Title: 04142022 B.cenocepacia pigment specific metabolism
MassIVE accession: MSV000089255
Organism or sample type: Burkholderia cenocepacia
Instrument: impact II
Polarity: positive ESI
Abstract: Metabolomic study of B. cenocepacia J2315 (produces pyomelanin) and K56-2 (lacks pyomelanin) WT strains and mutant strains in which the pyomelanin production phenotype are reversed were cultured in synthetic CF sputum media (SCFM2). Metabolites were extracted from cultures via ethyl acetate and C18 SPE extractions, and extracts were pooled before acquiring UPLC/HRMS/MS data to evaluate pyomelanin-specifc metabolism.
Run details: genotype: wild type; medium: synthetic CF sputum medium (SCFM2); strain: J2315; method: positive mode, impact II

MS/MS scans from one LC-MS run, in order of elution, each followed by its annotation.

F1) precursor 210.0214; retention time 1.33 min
100.0743; 5%,
109.0101; 9% C6H5S+,
123.0101; 5%,
136.0211; 29% C7H6NS+ loss of C2H2O3,
164.0162; 100% C8H6NOS+ loss of CH2O2,
165.0206; 12%,
192.0113; 29% C9H6NO2S+ loss of H2O,
210.0215; 83% C9H8NO3S+ (precursor)
Interpretation: C9H8NO3S+; most likely C9H7NO3S as [M+H]+. No structure assigned.
Chance of each structure for C9H7NO3S [M+H]+: 17% 2-(2-oxo-1,3-benzothiazol-3-yl)acetic acid, O=C(O)Cn1c(=O)sc2ccccc21 | 9% 2-(2-thiophen-2-yl-1,3-oxazol-4-yl)acetic acid, O=C(O)Cc1coc(-c2cccs2)n1 | 74% not listed

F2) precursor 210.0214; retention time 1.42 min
109.0101; 7% C6H5S+,
136.0208; 25% C7H6NS+ loss of C2H2O3,
164.0160; 100% C8H6NOS+ loss of CH2O2,
165.0199; 12%,
192.0109; 26% C9H6NO2S+ loss of H2O,
210.0214; 69% C9H8NO3S+ (precursor)
Interpretation: C9H8NO3S+; most likely C9H7NO3S as [M+H]+. No structure assigned.
Chance of each structure for C9H7NO3S [M+H]+: 17% 2-(2-oxo-1,3-benzothiazol-3-yl)acetic acid, O=C(O)Cn1c(=O)sc2ccccc21 | 9% 2-(2-thiophen-2-yl-1,3-oxazol-4-yl)acetic acid, O=C(O)Cc1coc(-c2cccs2)n1 | 74% not listed

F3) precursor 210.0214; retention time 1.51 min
109.0100; 8% C6H5S+,
136.0210; 25% C7H6NS+ loss of C2H2O3,
164.0164; 100% C8H6NOS+ loss of CH2O2,
165.0202; 12%,
192.0111; 25% C9H6NO2S+ loss of H2O,
193.0145; 5%,
210.0218; 58% C9H8NO3S+ (precursor)
Interpretation: C9H8NO3S+; most likely C9H7NO3S as [M+H]+. No structure assigned.
Chance of each structure for C9H7NO3S [M+H]+: 17% 2-(2-oxo-1,3-benzothiazol-3-yl)acetic acid, O=C(O)Cn1c(=O)sc2ccccc21 | 9% 2-(2-thiophen-2-yl-1,3-oxazol-4-yl)acetic acid, O=C(O)Cc1coc(-c2cccs2)n1 | 74% not listed

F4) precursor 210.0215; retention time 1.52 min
109.0101; 8% C6H5S+,
136.0210; 23% C7H6NS+ loss of C2H2O3,
137.0243; 4%,
164.0161; 100% C8H6NOS+ loss of CH2O2,
165.0195; 11%,
192.0115; 17% C9H6NO2S+ loss of H2O,
210.0217; 57% C9H8NO3S+ (precursor)
Interpretation: C9H8NO3S+; most likely C9H7NO3S as [M+H]+. No structure assigned.
Chance of each structure for C9H7NO3S [M+H]+: 17% 2-(2-oxo-1,3-benzothiazol-3-yl)acetic acid, O=C(O)Cn1c(=O)sc2ccccc21 | 9% 2-(2-thiophen-2-yl-1,3-oxazol-4-yl)acetic acid, O=C(O)Cc1coc(-c2cccs2)n1 | 74% not listed

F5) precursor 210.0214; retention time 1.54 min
109.0105; 9% C6H5S+,
123.0104; 6%,
136.0207; 31% C7H6NS+ loss of C2H2O3,
164.0163; 100% C8H6NOS+ loss of CH2O2,
165.0203; 10%,
192.0117; 28% C9H6NO2S+ loss of H2O,
193.0146; 5%,
210.0219; 77% C9H8NO3S+ (precursor)
Interpretation: C9H8NO3S+; most likely C9H7NO3S as [M+H]+. No structure assigned.
Chance of each structure for C9H7NO3S [M+H]+: 17% 2-(2-oxo-1,3-benzothiazol-3-yl)acetic acid, O=C(O)Cn1c(=O)sc2ccccc21 | 9% 2-(2-thiophen-2-yl-1,3-oxazol-4-yl)acetic acid, O=C(O)Cc1coc(-c2cccs2)n1 | 74% not listed

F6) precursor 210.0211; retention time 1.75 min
109.0093; 9%,
136.0208; 25% C7H6NS+ loss of C2H2O3,
164.0164; 100% C8H6NOS+ loss of CH2O2,
165.0196; 13%,
192.0116; 22% C9H6NO2S+ loss of H2O,
210.0219; 54% C9H8NO3S+ (precursor)
Interpretation: C9H8NO3S+; most likely C9H7NO3S as [M+H]+. No structure assigned.
Chance of each structure for C9H7NO3S [M+H]+: 17% 2-(2-oxo-1,3-benzothiazol-3-yl)acetic acid, O=C(O)Cn1c(=O)sc2ccccc21 | 9% 2-(2-thiophen-2-yl-1,3-oxazol-4-yl)acetic acid, O=C(O)Cc1coc(-c2cccs2)n1 | 74% not listed

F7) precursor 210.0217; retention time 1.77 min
109.0096; 10% C6H5S+,
123.0099; 5%,
136.0211; 33% C7H6NS+ loss of C2H2O3,
164.0165; 100% C8H6NOS+ loss of CH2O2,
165.0203; 9%,
192.0112; 21% C9H6NO2S+ loss of H2O,
210.0222; 49% C9H8NO3S+ (precursor)
Interpretation: C9H8NO3S+; most likely C9H7NO3S as [M+H]+. No structure assigned.
Chance of each structure for C9H7NO3S [M+H]+: 17% 2-(2-oxo-1,3-benzothiazol-3-yl)acetic acid, O=C(O)Cn1c(=O)sc2ccccc21 | 9% 2-(2-thiophen-2-yl-1,3-oxazol-4-yl)acetic acid, O=C(O)Cc1coc(-c2cccs2)n1 | 74% not listed

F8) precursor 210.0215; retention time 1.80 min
109.0109; 7% C6H5S+,
136.0212; 22% C7H6NS+ loss of C2H2O3,
164.0162; 100% C8H6NOS+ loss of CH2O2,
165.0200; 12%,
166.0118; 5%,
192.0114; 24% C9H6NO2S+ loss of H2O,
210.0218; 55% C9H8NO3S+ (precursor)
Interpretation: C9H8NO3S+; most likely C9H7NO3S as [M+H]+. No structure assigned.
Chance of each structure for C9H7NO3S [M+H]+: 17% 2-(2-oxo-1,3-benzothiazol-3-yl)acetic acid, O=C(O)Cn1c(=O)sc2ccccc21 | 9% 2-(2-thiophen-2-yl-1,3-oxazol-4-yl)acetic acid, O=C(O)Cc1coc(-c2cccs2)n1 | 74% not listed

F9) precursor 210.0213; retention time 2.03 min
109.0101; 8% C6H5S+,
136.0212; 24% C7H6NS+ loss of C2H2O3,
164.0160; 100% C8H6NOS+ loss of CH2O2,
165.0199; 12%,
192.0109; 22% C9H6NO2S+ loss of H2O,
210.0211; 50% C9H8NO3S+ (precursor)
Interpretation: C9H8NO3S+; most likely C9H7NO3S as [M+H]+. No structure assigned.
Chance of each structure for C9H7NO3S [M+H]+: 17% 2-(2-oxo-1,3-benzothiazol-3-yl)acetic acid, O=C(O)Cn1c(=O)sc2ccccc21 | 9% 2-(2-thiophen-2-yl-1,3-oxazol-4-yl)acetic acid, O=C(O)Cc1coc(-c2cccs2)n1 | 74% not listed

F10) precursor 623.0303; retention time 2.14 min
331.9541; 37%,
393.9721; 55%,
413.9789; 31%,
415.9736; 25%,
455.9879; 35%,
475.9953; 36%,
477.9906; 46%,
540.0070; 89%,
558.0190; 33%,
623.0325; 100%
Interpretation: Not annotated.

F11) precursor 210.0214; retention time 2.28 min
109.0091; 6%,
136.0209; 24% C7H6NS+ loss of C2H2O3,
164.0164; 100% C8H6NOS+ loss of CH2O2,
165.0182; 8%,
166.0136; 5%,
192.0118; 31% C9H6NO2S+ loss of H2O,
210.0216; 71% C9H8NO3S+ (precursor)
Interpretation: C9H8NO3S+; most likely C9H7NO3S as [M+H]+. No structure assigned.
Chance of each structure for C9H7NO3S [M+H]+: 17% 2-(2-oxo-1,3-benzothiazol-3-yl)acetic acid, O=C(O)Cn1c(=O)sc2ccccc21 | 9% 2-(2-thiophen-2-yl-1,3-oxazol-4-yl)acetic acid, O=C(O)Cc1coc(-c2cccs2)n1 | 74% not listed

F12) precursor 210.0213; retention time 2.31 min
109.0095; 5% C6H5S+,
136.0215; 23% C7H6NS+ loss of C2H2O3,
164.0162; 100% C8H6NOS+ loss of CH2O2,
165.0206; 9%,
192.0116; 25% C9H6NO2S+ loss of H2O,
210.0220; 71% C9H8NO3S+ (precursor)
Interpretation: C9H8NO3S+; most likely C9H7NO3S as [M+H]+. No structure assigned.
Chance of each structure for C9H7NO3S [M+H]+: 17% 2-(2-oxo-1,3-benzothiazol-3-yl)acetic acid, O=C(O)Cn1c(=O)sc2ccccc21 | 9% 2-(2-thiophen-2-yl-1,3-oxazol-4-yl)acetic acid, O=C(O)Cc1coc(-c2cccs2)n1 | 74% not listed

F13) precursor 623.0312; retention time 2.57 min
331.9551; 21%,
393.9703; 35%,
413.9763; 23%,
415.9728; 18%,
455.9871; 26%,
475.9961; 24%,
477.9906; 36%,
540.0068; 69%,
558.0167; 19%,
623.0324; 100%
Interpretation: Unassigned.

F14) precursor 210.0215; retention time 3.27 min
109.0106; 8% C6H5S+,
136.0209; 29% C7H6NS+ loss of C2H2O3,
164.0160; 100% C8H6NOS+ loss of CH2O2,
165.0205; 11%,
192.0106; 23% C9H6NO2S+ loss of H2O,
210.0217; 59% C9H8NO3S+ (precursor)
Interpretation: C9H8NO3S+; most likely C9H7NO3S as [M+H]+. No structure assigned.
Chance of each structure for C9H7NO3S [M+H]+: 17% 2-(2-oxo-1,3-benzothiazol-3-yl)acetic acid, O=C(O)Cn1c(=O)sc2ccccc21 | 9% 2-(2-thiophen-2-yl-1,3-oxazol-4-yl)acetic acid, O=C(O)Cc1coc(-c2cccs2)n1 | 74% not listed

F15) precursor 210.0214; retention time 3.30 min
109.0101; 9% C6H5S+,
136.0211; 26% C7H6NS+ loss of C2H2O3,
164.0161; 100% C8H6NOS+ loss of CH2O2,
165.0204; 11%,
166.0116; 5%,
192.0113; 24% C9H6NO2S+ loss of H2O,
210.0217; 58% C9H8NO3S+ (precursor)
Interpretation: C9H8NO3S+; most likely C9H7NO3S as [M+H]+. No structure assigned.
Chance of each structure for C9H7NO3S [M+H]+: 17% 2-(2-oxo-1,3-benzothiazol-3-yl)acetic acid, O=C(O)Cn1c(=O)sc2ccccc21 | 9% 2-(2-thiophen-2-yl-1,3-oxazol-4-yl)acetic acid, O=C(O)Cc1coc(-c2cccs2)n1 | 74% not listed

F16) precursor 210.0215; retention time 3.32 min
109.0098; 9% C6H5S+,
136.0211; 28% C7H6NS+ loss of C2H2O3,
164.0161; 100% C8H6NOS+ loss of CH2O2,
165.0197; 10%,
166.0126; 4%,
192.0118; 26% C9H6NO2S+ loss of H2O,
210.0221; 71% C9H8NO3S+ (precursor)
Interpretation: C9H8NO3S+; most likely C9H7NO3S as [M+H]+. No structure assigned.
Chance of each structure for C9H7NO3S [M+H]+: 17% 2-(2-oxo-1,3-benzothiazol-3-yl)acetic acid, O=C(O)Cn1c(=O)sc2ccccc21 | 9% 2-(2-thiophen-2-yl-1,3-oxazol-4-yl)acetic acid, O=C(O)Cc1coc(-c2cccs2)n1 | 74% not listed

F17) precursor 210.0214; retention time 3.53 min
109.0104; 7% C6H5S+,
136.0212; 19% C7H6NS+ loss of C2H2O3,
164.0164; 100% C8H6NOS+ loss of CH2O2,
165.0200; 11%,
192.0117; 19% C9H6NO2S+ loss of H2O,
210.0223; 37% C9H8NO3S+ (precursor)
Interpretation: C9H8NO3S+; most likely C9H7NO3S as [M+H]+. No structure assigned.
Chance of each structure for C9H7NO3S [M+H]+: 17% 2-(2-oxo-1,3-benzothiazol-3-yl)acetic acid, O=C(O)Cn1c(=O)sc2ccccc21 | 9% 2-(2-thiophen-2-yl-1,3-oxazol-4-yl)acetic acid, O=C(O)Cc1coc(-c2cccs2)n1 | 74% not listed

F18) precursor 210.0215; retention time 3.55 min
109.0104; 7% C6H5S+,
136.0208; 13% C7H6NS+ loss of C2H2O3,
164.0162; 100% C8H6NOS+ loss of CH2O2,
165.0195; 10%,
166.0125; 4%,
192.0113; 24% C9H6NO2S+ loss of H2O,
210.0221; 45% C9H8NO3S+ (precursor)
Interpretation: C9H8NO3S+; most likely C9H7NO3S as [M+H]+. No structure assigned.
Chance of each structure for C9H7NO3S [M+H]+: 17% 2-(2-oxo-1,3-benzothiazol-3-yl)acetic acid, O=C(O)Cn1c(=O)sc2ccccc21 | 9% 2-(2-thiophen-2-yl-1,3-oxazol-4-yl)acetic acid, O=C(O)Cc1coc(-c2cccs2)n1 | 74% not listed

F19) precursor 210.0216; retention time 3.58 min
109.0104; 8% C6H5S+,
136.0209; 14% C7H6NS+ loss of C2H2O3,
164.0161; 100% C8H6NOS+ loss of CH2O2,
165.0197; 10%,
192.0110; 20% C9H6NO2S+ loss of H2O,
210.0220; 40% C9H8NO3S+ (precursor)
Interpretation: C9H8NO3S+; most likely C9H7NO3S as [M+H]+. No structure assigned.
Chance of each structure for C9H7NO3S [M+H]+: 17% 2-(2-oxo-1,3-benzothiazol-3-yl)acetic acid, O=C(O)Cn1c(=O)sc2ccccc21 | 9% 2-(2-thiophen-2-yl-1,3-oxazol-4-yl)acetic acid, O=C(O)Cc1coc(-c2cccs2)n1 | 74% not listed

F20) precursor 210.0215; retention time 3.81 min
109.0096; 10% C6H5S+,
136.0213; 11% C7H6NS+ loss of C2H2O3,
164.0161; 100% C8H6NOS+ loss of CH2O2,
165.0212; 12%,
166.0127; 6%,
192.0114; 13% C9H6NO2S+ loss of H2O,
210.0220; 77% C9H8NO3S+ (precursor)
Interpretation: C9H8NO3S+; most likely C9H7NO3S as [M+H]+. No structure assigned.
Chance of each structure for C9H7NO3S [M+H]+: 17% 2-(2-oxo-1,3-benzothiazol-3-yl)acetic acid, O=C(O)Cn1c(=O)sc2ccccc21 | 9% 2-(2-thiophen-2-yl-1,3-oxazol-4-yl)acetic acid, O=C(O)Cc1coc(-c2cccs2)n1 | 74% not listed

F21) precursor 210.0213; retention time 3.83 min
109.0099; 9% C6H5S+,
136.0216; 7% C7H6NS+ loss of C2H2O3,
164.0162; 100% C8H6NOS+ loss of CH2O2,
165.0202; 11%,
192.0116; 9% C9H6NO2S+ loss of H2O,
210.0220; 64% C9H8NO3S+ (precursor)
Interpretation: C9H8NO3S+; most likely C9H7NO3S as [M+H]+. No structure assigned.
Chance of each structure for C9H7NO3S [M+H]+: 17% 2-(2-oxo-1,3-benzothiazol-3-yl)acetic acid, O=C(O)Cn1c(=O)sc2ccccc21 | 9% 2-(2-thiophen-2-yl-1,3-oxazol-4-yl)acetic acid, O=C(O)Cc1coc(-c2cccs2)n1 | 74% not listed

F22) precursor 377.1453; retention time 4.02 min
86.0598; 6% C4H8NO+,
172.0872; 20% C10H10N3+,
198.0672; 11%,
216.0768; 5% C11H10N3O2+,
243.0875; 60%,
244.0901; 9%,
291.1433; 5% C14H19N4O3+ loss of C3H2O3,
377.1458; 100% C17H21N4O6+ (precursor)
Interpretation: Best structure, with high confidence: Riboflavin, Cc1cc2nc3c(=O)[nH]c(=O)nc-3n(CC(O)C(O)C(O)CO)c2cc1C (C17H20N4O6, [M+H]+). Class: Pteridines and derivatives.
Chance of each structure for C17H20N4O6 [M+H]+: 94% Riboflavin, Cc1cc2nc3c(=O)[nH]c(=O)nc-3n(CC(O)C(O)C(O)CO)c2cc1C | 6% not listed

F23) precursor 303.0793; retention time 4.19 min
86.0958; 6%,
143.1169; 4%,
146.0598; 4% C9H8NO+,
188.0704; 8% C11H10NO2+,
205.0979; 10% C11H13N2O2+ loss of C4H2OS,
229.0427; 17% C12H9N2OS+ loss of C3H6O2,
257.0743; 71% C14H13N2OS+ loss of CH2O2,
258.0772; 14%,
285.0691; 9% C15H13N2O2S+ loss of H2O,
303.0795; 100% C15H15N2O3S+ (precursor)
Interpretation: C15H15N2O3S+; most likely C15H14N2O3S as [M+H]+. No structure assigned.

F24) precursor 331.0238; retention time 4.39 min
237.0159; 26% C10H9N2OS2+ loss of C2H6O2S,
238.0225; 38% C10H10N2OS2+•,
239.0305; 21% C10H11N2OS2+ loss of C2H4O2S,
245.0306; 35% C10H13O3S2+ loss of C2H2N2S,
251.0312; 37% C11H11N2OS2+ loss of CH4O2S,
269.9949; 33% C10H10N2OS3+•,
285.0187; 51% C11H13N2OS3+ loss of CH2O2,
313.0126; 48% C12H13N2O2S3+ loss of H2O,
313.9979; 25% C12H12NO3S3+ loss of NH3,
331.0238; 100% C12H15N2O3S3+ (precursor)
Interpretation: C12H15N2O3S3+; most likely C12H14N2O3S3 as [M+H]+. No structure assigned.

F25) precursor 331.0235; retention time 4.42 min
230.0066; 26% C9H10O3S2+•,
238.0225; 43% C10H10N2OS2+•,
239.0295; 21% C10H11N2OS2+ loss of C2H4O2S,
245.0306; 53% C10H13O3S2+ loss of C2H2N2S,
251.0315; 45% C11H11N2OS2+ loss of CH4O2S,
252.0369; 21%,
269.9954; 42% C10H10N2OS3+•,
285.0191; 62% C11H13N2OS3+ loss of CH2O2,
313.0135; 53% C12H13N2O2S3+ loss of H2O,
331.0241; 100% C12H15N2O3S3+ (precursor)
Interpretation: C12H15N2O3S3+; most likely C12H14N2O3S3 as [M+H]+. No structure assigned.

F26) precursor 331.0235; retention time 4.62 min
237.0156; 22% C10H9N2OS2+ loss of C2H6O2S,
238.0210; 30% C10H10N2OS2+•,
239.0299; 22% C10H11N2OS2+ loss of C2H4O2S,
245.0298; 44% C10H13O3S2+ loss of C2H2N2S,
251.0308; 51% C11H11N2OS2+ loss of CH4O2S,
252.0376; 22% C11H12N2OS2+•,
285.0183; 51% C11H13N2OS3+ loss of CH2O2,
313.0137; 94% C12H13N2O2S3+ loss of H2O,
314.0143; 18%,
331.0240; 100% C12H15N2O3S3+ (precursor)
Interpretation: C12H15N2O3S3+; most likely C12H14N2O3S3 as [M+H]+. No structure assigned.

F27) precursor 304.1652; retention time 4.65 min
72.0797; 48% C4H10N+,
84.0802; 9% C5H10N+,
100.0751; 15%,
146.0600; 39% C9H8NO+,
159.0914; 11% C10H11N2+,
188.0705; 85% C11H10NO2+,
189.0737; 14%,
205.0969; 100% C11H13N2O2+ loss of C5H9NO,
206.0995; 11%,
304.1648; 28% C16H22N3O3+ (precursor)
Interpretation: Level 3: C16H21N3O3 | [M+H]+ | Val-trp or isomer | C(Cc1c[nH]c2ccccc12)(NC(=O)C(N)C(C)C)C(=O)O. Class: Organic acids and derivatives / Carboxylic acids and derivatives.

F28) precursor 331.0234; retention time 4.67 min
205.0430; 18% C10H9N2OS+,
237.0151; 31% C10H9N2OS2+ loss of C2H6O2S,
238.0224; 39% C10H10N2OS2+•,
239.0298; 31% C10H11N2OS2+ loss of C2H4O2S,
251.0307; 66% C11H11N2OS2+ loss of CH4O2S,
252.0371; 30% C11H12N2OS2+•,
285.0185; 61% C11H13N2OS3+ loss of CH2O2,
313.0138; 99% C12H13N2O2S3+ loss of H2O,
314.0145; 19%,
331.0244; 100% C12H15N2O3S3+ (precursor)
Interpretation: C12H15N2O3S3+; most likely C12H14N2O3S3 as [M+H]+. No structure assigned.

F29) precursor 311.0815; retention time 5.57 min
92.0489; 20% C6H6N+,
108.0439; 46% C6H6NO+,
154.0609; 7% C6H8N3O2+,
156.0112; 27% C6H6NO2S+,
156.0765; 66% C6H10N3O2+,
157.0773; 6%,
173.0599; 5%,
209.0788; 18%,
218.0227; 5% C6H8N3O4S+ loss of C6H7N,
311.0811; 100% C12H15N4O4S+ (precursor)
Interpretation: [M+H]+ of Sulfadimethoxine (C12H14N4O4S); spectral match. COc1cc(NS(=O)(=O)c2ccc(N)cc2)nc(OC)n1 Ambiguous: Sulfadoxine (COc1ncnc(NS(=O)(=O)c2ccc(N)cc2)c1OC) fits too. Class: Benzenoids > Benzene and substituted derivatives.

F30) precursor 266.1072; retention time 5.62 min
121.0505; 84% C5H5N4+,
135.0539; 11%,
152.0562; 18% C5H6N5O+,
180.0335; 44% C6H6N5S+ loss of C5H10O,
183.0212; 32% C5H5N5OS+•,
198.0445; 39% C6H8N5OS+ loss of C5H8,
210.0442; 9% C7H8N5OS+ loss of C4H8,
248.0963; 27% C11H14N5S+ loss of H2O,
251.0847; 8%,
266.1070; 100% C11H16N5OS+ (precursor)
Interpretation: C11H16N5OS+; most likely C11H15N5OS as [M+H]+. No structure assigned. Class: Imidazopyrimidines.
Chance of each structure for C11H15N5OS [M+H]+: 21% CC(C)=CCNc1nc(S(C)=O)nc2nc[nH]c12 (in silico) | 79% not listed

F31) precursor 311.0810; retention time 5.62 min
92.0489; 19% C6H6N+,
108.0440; 43% C6H6NO+,
154.0621; 7% C8H10O3+•,
156.0113; 21% C6H6NO2S+,
156.0766; 56% C6H10N3O2+,
157.0784; 6%,
173.0575; 6%,
209.0788; 23%,
218.0235; 6% C6H8N3O4S+ loss of C6H7N,
311.0815; 100% C12H15N4O4S+ (precursor)
Interpretation: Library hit: Sulfadimethoxine; C12H14N4O4S; [M+H]+; COc1cc(NS(=O)(=O)c2ccc(N)cc2)nc(OC)n1. Could also be Sulfadoxine (COc1ncnc(NS(=O)(=O)c2ccc(N)cc2)c1OC). Belongs to Benzene and substituted derivatives.

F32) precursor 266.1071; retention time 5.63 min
121.0506; 100% C5H5N4+,
135.0540; 15%,
151.0079; 9% C5H3N4S+,
152.0570; 19% C5H6N5O+,
167.0439; 12%,
180.0339; 45% C6H6N5S+ loss of C5H10O,
183.0215; 30% C5H5N5OS+•,
198.0441; 36% C6H8N5OS+ loss of C5H8,
248.0966; 23% C11H14N5S+ loss of H2O,
266.1070; 90% C11H16N5OS+ (precursor)
Interpretation: C11H16N5OS+; most likely C11H15N5OS as [M+H]+. No structure assigned. Class: Imidazopyrimidines.
Chance of each structure for C11H15N5OS [M+H]+: 21% CC(C)=CCNc1nc(S(C)=O)nc2nc[nH]c12 (in silico) | 79% not listed

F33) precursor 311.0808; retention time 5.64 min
92.0492; 28% C6H6N+,
108.0439; 40% C6H6NO+,
109.0472; 5%,
154.0613; 6% C6H8N3O2+,
156.0114; 22% C6H6NO2S+,
156.0766; 57% C6H10N3O2+,
173.0592; 6%,
209.0783; 22%,
245.1032; 5% C12H13N4O2+ loss of H2O2S,
311.0811; 100% C12H15N4O4S+ (precursor)
Interpretation: [M+H]+ of Sulfadimethoxine (C12H14N4O4S); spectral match. O=S(=O)(Nc1cc(OC)nc(OC)n1)c1ccc(N)cc1 Alternative with the same formula: Sulfadoxine (COc1ncnc(NS(=O)(=O)c2ccc(N)cc2)c1OC). Belongs to Benzene and substituted derivatives.

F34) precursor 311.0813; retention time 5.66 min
92.0487; 26% C6H6N+,
108.0438; 41% C6H6NO+,
154.0606; 6% C6H8N3O2+,
156.0116; 18% C6H6NO2S+,
156.0766; 56% C6H10N3O2+,
157.0818; 5%,
173.0581; 6% C9H7N3O+•,
209.0790; 21%,
218.0238; 5% C6H8N3O4S+ loss of C6H7N,
311.0813; 100% C12H15N4O4S+ (precursor)
Interpretation: Level 2: Sulfadimethoxine | C12H14N4O4S | [M+H]+ | COc1cc(NS(=O)(=O)c2ccc(N)cc2)nc(OC)n1 The isomer Sulfadoxine (COc1ncnc(NS(=O)(=O)c2ccc(N)cc2)c1OC) fits about as well. Class: Benzenoids / Benzene and substituted derivatives.

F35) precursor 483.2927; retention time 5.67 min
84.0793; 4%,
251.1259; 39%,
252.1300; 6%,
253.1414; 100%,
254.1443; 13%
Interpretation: Ion formula C24H44NaO8+; adduct and structure open.

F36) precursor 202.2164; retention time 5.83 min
86.0960; 5% C5H12N+,
100.1116; 45% C6H14N+,
142.1587; 76% C9H20N+ loss of C3H8O,
143.1631; 8%,
146.0594; 6%,
174.0551; 9%,
202.2164; 100% C12H28NO+ (precursor)
Interpretation: C12H28NO+; most likely C12H27NO as [M+H]+. No structure assigned. Class: Organonitrogen compounds.
Chance of each structure for C12H27NO [M+H]+: 11% 4-(dibutylamino)butan-2-ol, CCCCN(CCCC)CCC(C)O (in silico) | 89% not listed

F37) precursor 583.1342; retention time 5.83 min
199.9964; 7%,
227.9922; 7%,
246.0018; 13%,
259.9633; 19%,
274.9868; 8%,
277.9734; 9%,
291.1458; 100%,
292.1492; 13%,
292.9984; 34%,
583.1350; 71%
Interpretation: Unknown.

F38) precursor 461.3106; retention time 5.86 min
97.1013; 4% C7H13+,
135.1175; 16% C10H15+,
149.1323; 5% C11H17+,
177.1267; 14% C12H17O+,
183.1375; 6% C11H19O2+,
195.1385; 26% C12H19O2+,
211.1340; 16% C12H19O3+,
213.1489; 100% C12H21O3+,
214.1531; 11%,
231.1599; 21% C12H23O4+
Interpretation: Ion formula C24H45O8+; adduct and structure open.
